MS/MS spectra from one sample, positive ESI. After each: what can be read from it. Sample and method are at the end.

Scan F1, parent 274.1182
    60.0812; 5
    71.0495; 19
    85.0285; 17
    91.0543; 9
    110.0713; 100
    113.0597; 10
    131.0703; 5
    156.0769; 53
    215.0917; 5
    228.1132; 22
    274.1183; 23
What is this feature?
Losses: CH2O2 (formic acid (or H2O + CO)) to 228.1132. Diagnostic: 110.0713 histidine immonium. [M+H]+ of C14H15N3O3; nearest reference O=C(Cc1ccccc1)NC(Cc1cnc[nH]1)C(=O)O, or a close isomer. Retention 48 s.

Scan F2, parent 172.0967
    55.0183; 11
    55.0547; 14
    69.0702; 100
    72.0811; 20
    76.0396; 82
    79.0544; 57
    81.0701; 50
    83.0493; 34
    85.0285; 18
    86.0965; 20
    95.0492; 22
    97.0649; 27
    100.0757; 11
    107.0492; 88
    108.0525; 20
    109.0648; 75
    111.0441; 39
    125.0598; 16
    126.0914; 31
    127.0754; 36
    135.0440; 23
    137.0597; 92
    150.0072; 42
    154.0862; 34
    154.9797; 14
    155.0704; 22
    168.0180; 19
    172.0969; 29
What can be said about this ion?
Fragment formulas: 137.0597 C8H9O2+, 107.0492 C7H7O+, 76.0396 C2H6NO2+, 69.0702 C5H9+. Composition C8H14NO3+; not identified further. Confidence 0.99. Retention 49 s.

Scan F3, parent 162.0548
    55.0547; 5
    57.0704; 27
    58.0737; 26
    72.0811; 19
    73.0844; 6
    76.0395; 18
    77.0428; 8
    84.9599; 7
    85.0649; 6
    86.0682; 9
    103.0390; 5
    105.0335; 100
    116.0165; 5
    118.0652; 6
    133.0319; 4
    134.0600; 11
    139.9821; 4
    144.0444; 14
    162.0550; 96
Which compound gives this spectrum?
Fragment formulas: 144.0444 C9H6NO+, 134.0600 C8H8NO+, 118.0652 C8H8N+, 105.0335 C7H5O+. Composition C9H8NO2+; not identified further. Confidence 0.91. Retention 51 s.
Candidates for C9H9NO3 [M+H-H2O]+, with the chance of each: Hippuric acid, O=C(O)CNC(=O)c1ccccc1: 11%; none of these: 89%

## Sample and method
Organism or sample type: Homo sapiens
Mass spectrometer: Q Exactive
Preparation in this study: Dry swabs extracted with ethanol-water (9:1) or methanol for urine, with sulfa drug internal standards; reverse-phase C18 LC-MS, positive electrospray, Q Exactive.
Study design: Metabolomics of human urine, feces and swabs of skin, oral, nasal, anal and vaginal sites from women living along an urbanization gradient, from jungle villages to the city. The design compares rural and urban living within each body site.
Extract: methanol
Method: C18 positive ESI, Q Exactive
Clinical group: healthy
Material: urine
Title: Amerindians UrbanizationGradient
Keywords: feces, urine, skin, urban
Accession: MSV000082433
